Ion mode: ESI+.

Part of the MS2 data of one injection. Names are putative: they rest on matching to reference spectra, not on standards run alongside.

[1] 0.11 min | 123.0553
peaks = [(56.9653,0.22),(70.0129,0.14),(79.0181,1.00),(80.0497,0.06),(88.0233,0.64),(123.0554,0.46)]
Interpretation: Ion C6H7N2O+, likely [M+H]+ of C6H6N2O; structure open. Class: Pyridines and derivatives. (p = 0.97).
Peaks:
79.0181 = C5H3O+
80.0497 = C5H6N+
123.0554 = C6H7N2O+ precursor
Chance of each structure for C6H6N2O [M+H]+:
0.42 Nicotinamide, NC(=O)c1cccnc1
0.58 not listed

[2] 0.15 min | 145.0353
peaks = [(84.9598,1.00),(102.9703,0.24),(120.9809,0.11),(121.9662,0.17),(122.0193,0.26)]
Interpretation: Unassigned.

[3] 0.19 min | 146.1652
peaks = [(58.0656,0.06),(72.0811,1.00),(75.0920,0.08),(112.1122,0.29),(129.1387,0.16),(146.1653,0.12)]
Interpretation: [M+H]+ of spermidine (C7H19N3); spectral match. NCCCCNCCCN.
Peaks:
58.0656 = C3H8N+
72.0811 = C4H10N+
75.0920 = C3H11N2+
129.1387 = C7H17N2+
146.1653 = C7H20N3+ precursor

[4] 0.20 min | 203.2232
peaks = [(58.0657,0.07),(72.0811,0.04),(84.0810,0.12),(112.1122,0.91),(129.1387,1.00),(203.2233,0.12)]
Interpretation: Level 2: Spermine | C10H26N4 | [M+H]+ | NCCCNCCCCNCCCN.
Peaks:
58.0657 = C3H8N+
72.0811 = C4H10N+
84.0810 = C5H10N+
129.1387 = C7H17N2+
203.2233 = C10H27N4+ precursor

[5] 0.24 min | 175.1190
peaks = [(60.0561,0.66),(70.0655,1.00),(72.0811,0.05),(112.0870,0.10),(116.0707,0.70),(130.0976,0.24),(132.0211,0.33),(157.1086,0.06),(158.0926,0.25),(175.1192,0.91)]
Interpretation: [M+H]+ of Arginine (C6H14N4O2); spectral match. C(CCC(N)C(=O)O)NC(=N)N.
Peaks:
70.0655 = C4H8N+
72.0811 = C4H10N+
112.0870 = C5H10N3+
116.0707 = C5H10NO2+
130.0976 = C5H12N3O+
157.1086 = C6H13N4O+
158.0926 = C6H12N3O2+
175.1192 = C6H15N4O2+ precursor

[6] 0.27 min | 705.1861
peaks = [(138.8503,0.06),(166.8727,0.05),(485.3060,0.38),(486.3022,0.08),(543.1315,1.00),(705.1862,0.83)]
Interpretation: Unknown.

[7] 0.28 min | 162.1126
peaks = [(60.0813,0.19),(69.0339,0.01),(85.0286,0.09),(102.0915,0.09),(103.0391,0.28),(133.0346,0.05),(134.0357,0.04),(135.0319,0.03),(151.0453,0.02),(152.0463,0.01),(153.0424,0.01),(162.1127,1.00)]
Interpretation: The ion is C7H16NO3+. (p = 1.00).
Peaks:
60.0813 = C3H10N+
69.0339 = C4H5O+
85.0286 = C4H5O2+
102.0915 = C5H12NO+
103.0391 = C4H7O3+
162.1127 = C7H16NO3+ precursor

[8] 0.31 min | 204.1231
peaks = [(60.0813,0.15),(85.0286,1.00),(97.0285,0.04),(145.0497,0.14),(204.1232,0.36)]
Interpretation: Level 2: Acetylcarnitine | C9H18NO4 | [M]+ | CC(=O)OC(CC(=O)O)C[N+](C)(C)C In shorthand, CAR 2:0.
Peaks:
60.0813 = C3H10N+ protonated trimethylamine
85.0286 = C4H5O2+ acylcarnitine marker
145.0497 = C6H9O4+
204.1232 = C9H18NO4+ precursor

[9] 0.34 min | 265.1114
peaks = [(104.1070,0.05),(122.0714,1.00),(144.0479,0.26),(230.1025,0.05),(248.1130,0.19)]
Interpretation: The ion is C12H17N4OS+. Class: Diazines. (p = 1.00).
Peaks:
122.0714 = C6H8N3+
144.0479 = C6H10NOS+

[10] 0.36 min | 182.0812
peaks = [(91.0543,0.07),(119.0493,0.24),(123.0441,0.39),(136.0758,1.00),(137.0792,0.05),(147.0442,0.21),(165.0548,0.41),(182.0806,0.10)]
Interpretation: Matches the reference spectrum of Tyrosine. Formula C9H11NO3, ion [M+H]+, structure NC(Cc1ccc(O)cc1)C(=O)O.
Peaks:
91.0543 = C7H7+
119.0493 = C8H7O+
123.0441 = C7H7O2+
136.0758 = C8H10NO+
147.0442 = C9H7O2+
165.0548 = C9H9O3+
182.0806 = C9H12NO3+ precursor

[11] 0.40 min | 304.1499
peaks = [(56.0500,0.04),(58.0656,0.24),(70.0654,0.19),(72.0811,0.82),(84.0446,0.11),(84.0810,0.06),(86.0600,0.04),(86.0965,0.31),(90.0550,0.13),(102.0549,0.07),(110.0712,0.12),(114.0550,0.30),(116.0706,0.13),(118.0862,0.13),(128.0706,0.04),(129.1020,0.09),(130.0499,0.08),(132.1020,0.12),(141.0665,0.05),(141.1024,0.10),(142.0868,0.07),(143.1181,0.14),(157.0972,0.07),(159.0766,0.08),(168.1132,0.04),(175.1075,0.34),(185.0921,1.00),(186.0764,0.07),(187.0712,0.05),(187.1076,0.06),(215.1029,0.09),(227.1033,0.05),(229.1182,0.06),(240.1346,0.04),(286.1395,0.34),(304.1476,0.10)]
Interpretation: Ion C12H22N3O6+, likely [M+H]+ of C12H21N3O6; structure open. (p = 0.94).
Peaks:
56.0500 = C3H6N+
58.0656 = C3H8N+
70.0654 = C4H8N+
72.0811 = C4H10N+
84.0446 = C4H6NO+
84.0810 = C5H10N+
86.0600 = C4H8NO+
86.0965 = C5H12N+
90.0550 = C3H8NO2+
102.0549 = C4H8NO2+
110.0712 = C5H8N3+
114.0550 = C5H8NO2+
116.0706 = C5H10NO2+
118.0862 = C5H12NO2+
128.0706 = C6H10NO2+
129.1020 = C6H13N2O+
130.0499 = C5H8NO3+
132.1020 = C6H14NO2+
141.0665 = C6H9N2O2+
141.1024 = C7H13N2O+
142.0868 = C7H12NO2+
143.1181 = C7H15N2O+
157.0972 = C7H13N2O2+
159.0766 = C6H11N2O3+
168.1132 = C8H14N3O+
175.1075 = C7H15N2O3+
185.0921 = C8H13N2O3+
186.0764 = C8H12NO4+
187.0712 = C7H11N2O4+
187.1076 = C8H15N2O3+
215.1029 = C9H15N2O4+
227.1033 = C10H15N2O4+
229.1182 = C10H17N2O4+
240.1346 = C11H18N3O3+
286.1395 = C12H20N3O5+
304.1476 = C12H22N3O6+ precursor

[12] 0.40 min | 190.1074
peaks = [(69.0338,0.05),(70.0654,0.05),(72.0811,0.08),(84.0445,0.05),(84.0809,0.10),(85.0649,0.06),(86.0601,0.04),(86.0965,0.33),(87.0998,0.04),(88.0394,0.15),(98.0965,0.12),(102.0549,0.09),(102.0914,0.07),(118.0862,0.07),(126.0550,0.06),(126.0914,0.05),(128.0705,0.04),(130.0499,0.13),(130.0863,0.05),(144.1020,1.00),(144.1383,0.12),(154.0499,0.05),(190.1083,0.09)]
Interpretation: The ion is C8H16NO4+. (p = 1.00).
Peaks:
69.0338 = C4H5O+
70.0654 = C4H8N+
72.0811 = C4H10N+
84.0445 = C4H6NO+
84.0809 = C5H10N+
85.0649 = C5H9O+
86.0601 = C4H8NO+
86.0965 = C5H12N+
88.0394 = C3H6NO2+
98.0965 = C6H12N+
102.0549 = C4H8NO2+
102.0914 = C5H12NO+
118.0862 = C5H12NO2+
126.0550 = C6H8NO2+
126.0914 = C7H12NO+
128.0705 = C6H10NO2+
130.0499 = C5H8NO3+
130.0863 = C6H12NO2+
144.1020 = C7H14NO2+
190.1083 = C8H16NO4+ precursor

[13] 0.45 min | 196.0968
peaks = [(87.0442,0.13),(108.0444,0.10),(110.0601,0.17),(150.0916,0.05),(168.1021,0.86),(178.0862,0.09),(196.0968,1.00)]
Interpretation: Ion C10H14NO3+, likely [M+H]+ of C10H13NO3; structure open. (p = 0.96).
Peaks:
87.0442 = C4H7O2+
108.0444 = C6H6NO+
110.0601 = C6H8NO+
150.0916 = C9H12NO+
168.1021 = C9H14NO2+
178.0862 = C10H12NO2+
196.0968 = C10H14NO3+ precursor
Chance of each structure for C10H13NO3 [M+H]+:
0.16 5-(1-hydroxybutyl)pyridine-2-carboxylic acid, CCCC(O)c1ccc(C(=O)O)nc1
0.07 5-(2-hydroxybutyl)pyridine-2-carboxylic acid, CCC(O)Cc1ccc(C(=O)O)nc1
0.77 not listed

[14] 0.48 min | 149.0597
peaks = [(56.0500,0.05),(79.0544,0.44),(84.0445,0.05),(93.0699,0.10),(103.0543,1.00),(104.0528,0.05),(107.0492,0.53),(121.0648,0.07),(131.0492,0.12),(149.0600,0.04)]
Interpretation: Ion C9H9O2+, likely [M+H]+ of C9H8O2; structure open. (p = 0.98).
Peaks:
79.0544 = C6H7+
93.0699 = C7H9+
103.0543 = C8H7+
107.0492 = C7H7O+
121.0648 = C8H9O+
131.0492 = C9H7O+
149.0600 = C9H9O2+ precursor

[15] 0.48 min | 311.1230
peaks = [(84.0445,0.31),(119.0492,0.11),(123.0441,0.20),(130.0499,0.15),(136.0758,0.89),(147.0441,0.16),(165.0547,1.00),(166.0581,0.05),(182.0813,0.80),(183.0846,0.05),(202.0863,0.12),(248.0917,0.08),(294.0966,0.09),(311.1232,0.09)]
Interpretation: Glutamyltyrosine, C14H18N2O6, [M+H]+, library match (level 2). SMILES NC(CCC(O)=NC(Cc1ccc(O)cc1)C(=O)O)C(=O)O.
Peaks:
84.0445 = C4H6NO+
119.0492 = C8H7O+
123.0441 = C7H7O2+
130.0499 = C5H8NO3+
136.0758 = C8H10NO+ tyrosine immonium
147.0441 = C9H7O2+
165.0547 = C9H9O3+
182.0813 = C9H12NO3+
202.0863 = C12H12NO2+
248.0917 = C13H14NO4+
294.0966 = C14H16NO6+
311.1232 = C14H19N2O6+ precursor

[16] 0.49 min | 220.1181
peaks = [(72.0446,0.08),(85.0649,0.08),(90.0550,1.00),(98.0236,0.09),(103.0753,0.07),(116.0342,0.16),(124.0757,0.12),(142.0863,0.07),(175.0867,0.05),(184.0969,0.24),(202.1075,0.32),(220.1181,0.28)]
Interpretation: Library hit: pantothenic acid; C9H17NO5; [M+H]+; CC(C)(CO)C(O)C(=O)NCCC(=O)O.
Peaks:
72.0446 = C3H6NO+
85.0649 = C5H9O+
90.0550 = C3H8NO2+
98.0236 = C4H4NO2+
103.0753 = C5H11O2+
116.0342 = C4H6NO3+
124.0757 = C7H10NO+
142.0863 = C7H12NO2+
184.0969 = C9H14NO3+
202.1075 = C9H16NO4+
220.1181 = C9H18NO5+ precursor

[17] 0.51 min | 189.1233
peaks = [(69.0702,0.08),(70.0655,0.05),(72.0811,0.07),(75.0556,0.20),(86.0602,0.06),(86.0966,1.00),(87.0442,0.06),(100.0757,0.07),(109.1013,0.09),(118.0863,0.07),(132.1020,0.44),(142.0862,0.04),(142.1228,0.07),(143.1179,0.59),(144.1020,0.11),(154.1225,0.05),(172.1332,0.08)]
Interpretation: The ion is C8H17N2O3+. May be an in-source fragment. (p = 1.00).
Peaks:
69.0702 = C5H9+
70.0655 = C4H8N+
72.0811 = C4H10N+
75.0556 = C2H7N2O+
86.0602 = C4H8NO+
86.0966 = C5H12N+
87.0442 = C4H7O2+
100.0757 = C5H10NO+
118.0863 = C5H12NO2+
132.1020 = C6H14NO2+
142.0862 = C7H12NO2+
143.1179 = C7H15N2O+
144.1020 = C7H14NO2+

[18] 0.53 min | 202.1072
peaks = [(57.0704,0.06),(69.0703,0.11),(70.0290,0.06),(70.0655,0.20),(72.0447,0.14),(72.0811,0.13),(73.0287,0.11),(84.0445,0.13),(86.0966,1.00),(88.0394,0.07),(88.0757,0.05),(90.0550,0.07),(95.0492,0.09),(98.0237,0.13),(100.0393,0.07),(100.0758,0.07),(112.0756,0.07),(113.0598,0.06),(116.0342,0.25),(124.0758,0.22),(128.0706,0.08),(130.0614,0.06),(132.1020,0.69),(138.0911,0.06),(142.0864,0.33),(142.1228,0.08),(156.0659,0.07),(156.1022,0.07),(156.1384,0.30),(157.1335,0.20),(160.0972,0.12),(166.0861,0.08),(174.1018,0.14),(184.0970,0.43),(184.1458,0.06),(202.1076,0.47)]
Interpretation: The ion is C9H16NO4+. (p = 1.00).
Peaks:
57.0704 = C4H9+
69.0703 = C5H9+
70.0290 = C3H4NO+
70.0655 = C4H8N+
72.0447 = C3H6NO+
72.0811 = C4H10N+
73.0287 = C3H5O2+
84.0445 = C4H6NO+
86.0966 = C5H12N+
88.0394 = C3H6NO2+
88.0757 = C4H10NO+
90.0550 = C3H8NO2+
95.0492 = C6H7O+
98.0237 = C4H4NO2+
100.0393 = C4H6NO2+
100.0758 = C5H10NO+
112.0756 = C6H10NO+
113.0598 = C6H9O2+
116.0342 = C4H6NO3+
124.0758 = C7H10NO+
128.0706 = C6H10NO2+
132.1020 = C6H14NO2+
138.0911 = C8H12NO+
142.0864 = C7H12NO2+
156.0659 = C7H10NO3+
156.1022 = C8H14NO2+
160.0972 = C7H14NO3+
166.0861 = C9H12NO2+
184.0970 = C9H14NO3+
202.1076 = C9H16NO4+ precursor
